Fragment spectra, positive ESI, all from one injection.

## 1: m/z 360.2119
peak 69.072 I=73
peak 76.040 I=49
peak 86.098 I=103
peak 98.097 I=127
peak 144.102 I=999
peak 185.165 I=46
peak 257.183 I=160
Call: Likely formula C16H29N3O6 ([M+H]+, ion C16H30N3O6+). Retention time: 3.2 min.
Annotated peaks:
  76.040 = C2H6NO2+
  98.097 = C6H12N+
  144.102 = C7H14NO2+
  185.165 = C10H21N2O+

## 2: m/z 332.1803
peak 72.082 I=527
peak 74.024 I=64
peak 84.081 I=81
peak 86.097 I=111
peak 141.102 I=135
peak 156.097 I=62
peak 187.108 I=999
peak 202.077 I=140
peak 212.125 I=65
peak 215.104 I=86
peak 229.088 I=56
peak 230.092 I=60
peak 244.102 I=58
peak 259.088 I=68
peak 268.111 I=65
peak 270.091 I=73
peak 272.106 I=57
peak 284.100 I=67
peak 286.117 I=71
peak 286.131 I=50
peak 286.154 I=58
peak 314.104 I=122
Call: Likely formula C14H25N3O6 ([M+H]+, ion C14H26N3O6+). Class: Carboxylic acids and derivatives. Retention time: 3.2 min.
Annotated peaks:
  74.024 = C2H4NO2+
  84.081 = C5H10N+
  86.097 = C5H12N+
  141.102 = C7H13N2O+
  187.108 = C8H15N2O3+
  212.125 = C6H18N3O5+
  230.092 = C12H12N3O2+
Ranked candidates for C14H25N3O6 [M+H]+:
  Asp-Val-Val, CC(C)C(NC(=O)C(NC(=O)C(N)CC(=O)O)C(C)C)C(=O)O, p=38%
  Val-Asp-Val, CC(C)C(N)C(=O)NC(CC(=O)O)C(=O)NC(C(=O)O)C(C)C, p=12%
  not listed, p=50%

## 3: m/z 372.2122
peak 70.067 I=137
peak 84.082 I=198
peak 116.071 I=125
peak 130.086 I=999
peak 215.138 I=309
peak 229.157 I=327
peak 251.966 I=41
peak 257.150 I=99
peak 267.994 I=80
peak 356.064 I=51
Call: Likely formula C17H29N3O6 ([M+H]+, ion C17H30N3O6+). Class: Carboxylic acids and derivatives. Retention time: 3.3 min.
Annotated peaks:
  84.082 = C5H10N+
  116.071 = C5H10NO2+
  130.086 = C6H12NO2+
  215.138 = C10H19N2O3+
  229.157 = C14H19N3+•
  257.150 = C12H21N2O4+

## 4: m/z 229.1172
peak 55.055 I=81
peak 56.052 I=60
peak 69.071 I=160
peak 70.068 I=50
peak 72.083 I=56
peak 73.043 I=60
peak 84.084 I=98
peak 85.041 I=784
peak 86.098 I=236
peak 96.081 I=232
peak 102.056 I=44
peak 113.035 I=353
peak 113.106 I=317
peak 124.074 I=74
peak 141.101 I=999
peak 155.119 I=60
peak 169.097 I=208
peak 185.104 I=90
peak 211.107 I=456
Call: The ion is C10H17N2O4+. Class: Carboxylic acids and derivatives. Retention time: 3.3 min.
Annotated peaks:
  55.055 = C4H7+
  69.071 = C5H9+
  85.041 = C3H5N2O+
  96.081 = C6H10N+
  102.056 = C4H8NO2+
  113.035 = C4H5N2O2+
  141.101 = C7H13N2O+ (loss of C3H4O3)
  155.119 = C8H15N2O+ (loss of C2H2O3)
  169.097 = C8H13N2O2+ (loss of C2H4O2)
  211.107 = C10H15N2O3+ (loss of H2O)

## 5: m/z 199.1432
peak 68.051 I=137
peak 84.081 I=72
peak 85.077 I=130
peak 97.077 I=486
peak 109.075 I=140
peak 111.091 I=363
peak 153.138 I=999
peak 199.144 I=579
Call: Likely formula C10H18N2O2 ([M+H]+, ion C10H19N2O2+). Class: Carboxylic acids and derivatives. Retention time: 3.4 min.
Annotated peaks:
  84.081 = C5H10N+
  85.077 = C4H9N2+
  97.077 = C5H9N2+
  109.075 = C6H9N2+ (loss of C4H10O2)
  111.091 = C6H11N2+ (loss of C4H8O2)
  153.138 = C9H17N2+ (loss of CH2O2)
  199.144 = C10H19N2O2+ precursor
Ranked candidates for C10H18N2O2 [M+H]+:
  2-(3-cyanopropylamino)-4-methylpentanoic acid, CC(C)CC(NCCCC#N)C(=O)O, p=37%
  2-(3,4-dihydro-2H-pyrrol-5-ylamino)-4-methylpentanoic acid, CC(C)CC(NC1=NCCC1)C(=O)O, p=23%
  not listed, p=40%

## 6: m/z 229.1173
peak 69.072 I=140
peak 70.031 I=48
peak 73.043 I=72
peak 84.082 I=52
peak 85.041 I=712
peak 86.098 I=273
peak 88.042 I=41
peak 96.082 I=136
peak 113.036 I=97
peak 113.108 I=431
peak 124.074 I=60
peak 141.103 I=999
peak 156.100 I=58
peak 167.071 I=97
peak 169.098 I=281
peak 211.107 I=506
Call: Likely formula C10H16N2O4 ([M+H]+, ion C10H17N2O4+). Class: Carboxylic acids and derivatives. Retention time: 3.4 min.
Annotated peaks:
  84.082 = C5H10N+
  96.082 = C6H10N+
  113.108 = C6H13N2+
  141.103 = C7H13N2O+ (loss of C3H4O3)
  167.071 = C9H11O3+ (loss of CH6N2O)
  169.098 = C8H13N2O2+ (loss of C2H4O2)
  211.107 = C10H15N2O3+ (loss of H2O)
Ranked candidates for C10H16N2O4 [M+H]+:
  2-(5-butan-2-yl-3,6-dioxopiperazin-2-yl)acetic acid, CCC(C)C1NC(=O)C(CC(=O)O)NC1=O (in silico), p=10%
  CC(C)CC1NC(=O)C(CC(=O)O)NC1=O, p=9%
  not listed, p=81%

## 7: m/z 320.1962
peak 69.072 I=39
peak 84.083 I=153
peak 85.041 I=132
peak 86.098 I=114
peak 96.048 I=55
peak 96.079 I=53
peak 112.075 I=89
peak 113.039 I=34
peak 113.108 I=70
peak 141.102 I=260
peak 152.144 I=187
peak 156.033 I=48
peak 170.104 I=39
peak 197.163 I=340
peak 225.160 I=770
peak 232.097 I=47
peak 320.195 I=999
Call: The ion is C17H26N3O3+. Retention time: 3.4 min.
Annotated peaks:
  112.075 = C6H10NO+
  113.039 = C9H5+
  113.108 = C6H13N2+
  141.102 = C7H13N2O+
  152.144 = C10H18N+
  225.160 = C12H21N2O2+ (loss of C5H5NO)
  232.097 = C13H14NO3+ (loss of C4H12N2)
  320.195 = C17H26N3O3+ precursor

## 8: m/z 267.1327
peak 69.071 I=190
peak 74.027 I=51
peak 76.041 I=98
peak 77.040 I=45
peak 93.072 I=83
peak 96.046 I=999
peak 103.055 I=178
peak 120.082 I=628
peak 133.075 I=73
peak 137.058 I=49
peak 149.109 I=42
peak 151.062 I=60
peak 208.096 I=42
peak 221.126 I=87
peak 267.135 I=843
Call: Likely formula C13H18N2O4 ([M+H]+, ion C13H19N2O4+). Class: Carboxylic acids and derivatives. Retention time: 3.5 min.
Annotated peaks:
  69.071 = C5H9+
  77.040 = C6H5+
  96.046 = C5H6NO+
  103.055 = C8H7+
  120.082 = C8H10N+
  133.075 = C8H9N2+
  208.096 = C11H14NO3+ (loss of C2H5NO)
  267.135 = C13H19N2O4+ precursor

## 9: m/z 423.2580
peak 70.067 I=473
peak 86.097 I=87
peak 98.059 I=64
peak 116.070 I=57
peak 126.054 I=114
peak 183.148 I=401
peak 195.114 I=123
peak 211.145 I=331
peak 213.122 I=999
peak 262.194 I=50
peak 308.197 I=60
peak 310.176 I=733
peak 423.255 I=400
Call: Likely formula C21H34N4O5 ([M+H]+, ion C21H35N4O5+). Class: Polypeptides. Retention time: 3.5 min.
Annotated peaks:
  86.097 = C5H12N+
  98.059 = C5H8NO+
  116.070 = C5H10NO2+
  126.054 = C6H8NO2+
  183.148 = C10H19N2O+
  195.114 = C10H15N2O2+
  211.145 = C11H19N2O2+
  213.122 = C10H17N2O3+
  308.197 = C16H26N3O3+
  310.176 = C15H24N3O4+
Ranked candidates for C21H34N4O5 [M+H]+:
  CC(C)CC(N)C(=O)N1CCCC1C(=O)N1CCCC1C(=O)N1CCCC1C(=O)O (in silico), p=12%
  CCC(C)C(N)C(=O)N1CCCC1C(=O)N1CCCC1C(=O)N1CCCC1C(=O)O (in silico), p=9%
  not listed, p=79%

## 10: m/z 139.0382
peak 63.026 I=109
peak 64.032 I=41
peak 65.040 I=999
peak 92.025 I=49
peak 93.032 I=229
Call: Likely formula C7H6O3 ([M+H]+, ion C7H7O3+). Retention time: 3.6 min.
Annotated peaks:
  65.040 = C5H5+ (loss of C2H2O3)
  93.032 = C6H5O+ (loss of CH2O2)
Ranked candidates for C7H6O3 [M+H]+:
  Salicylic acid, O=C(O)c1ccccc1O, p=15%
  3,4-Dihydroxybenzaldehyde, O=Cc1ccc(O)c(O)c1, p=6%
  7,7a-dihydrofuro[3,4-b]pyran-5-one, O=C1OCC2OC=CC=C12, p=4%
  not listed, p=75%

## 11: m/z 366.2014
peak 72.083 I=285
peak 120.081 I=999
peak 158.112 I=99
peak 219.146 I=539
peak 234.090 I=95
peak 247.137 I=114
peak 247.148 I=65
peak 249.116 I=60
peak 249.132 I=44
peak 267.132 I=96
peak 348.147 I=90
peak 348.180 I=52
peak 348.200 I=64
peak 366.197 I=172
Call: Likely formula C18H27N3O5 ([M+H]+, ion C18H28N3O5+). Class: Polypeptides. Retention time: 3.7 min.
Annotated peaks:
  120.081 = C8H10N+
  234.090 = C16H12NO+
Ranked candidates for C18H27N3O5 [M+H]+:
  Phe-Val-Thr, CC(C)C(NC(=O)C(N)Cc1ccccc1)C(=O)NC(C(=O)O)C(C)O, p=21%
  Val-Phe-Thr, CC(C)C(N)C(=O)NC(Cc1ccccc1)C(=O)NC(C(=O)O)C(C)O, p=6%
  not listed, p=73%

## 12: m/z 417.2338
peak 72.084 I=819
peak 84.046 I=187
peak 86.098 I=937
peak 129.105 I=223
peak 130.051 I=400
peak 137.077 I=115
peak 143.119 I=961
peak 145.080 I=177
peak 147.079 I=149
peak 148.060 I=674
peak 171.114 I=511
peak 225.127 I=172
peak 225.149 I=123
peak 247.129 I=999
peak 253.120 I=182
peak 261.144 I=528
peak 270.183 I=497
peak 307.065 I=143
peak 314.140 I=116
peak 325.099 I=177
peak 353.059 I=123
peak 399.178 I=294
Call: Likely formula C18H32N4O7 ([M+H]+, ion C18H33N4O7+). Class: Polypeptides. Retention time: 3.7 min.
Annotated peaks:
  86.098 = C5H12N+
  143.119 = C7H15N2O+
  147.079 = C8H9N3+•
  148.060 = C5H10NO4+
  171.114 = C8H15N2O2+
  225.127 = C16H17O+
  225.149 = C13H21O3+
  247.129 = C10H19N2O5+
  253.120 = C15H15N3O+•
  261.144 = C11H21N2O5+
Ranked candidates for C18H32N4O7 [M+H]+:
  CC(C)CC(NC(=O)CN)C(=O)NC(C(=O)NC(CCC(=O)O)C(=O)O)C(C)C (in silico), p=10%
  CCC(C)C(NC(=O)CN)C(=O)NC(C(=O)NC(CCC(=O)O)C(=O)O)C(C)C (in silico), p=3%
  not listed, p=87%

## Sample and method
Source given for the study: vinegar
Instrument: Agilent 5977B,  TripleTOF5600
Material: commercial vinegar
Project: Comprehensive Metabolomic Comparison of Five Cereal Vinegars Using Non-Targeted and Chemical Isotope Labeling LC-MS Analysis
Keywords: GC-MS, LC-MS
Accession: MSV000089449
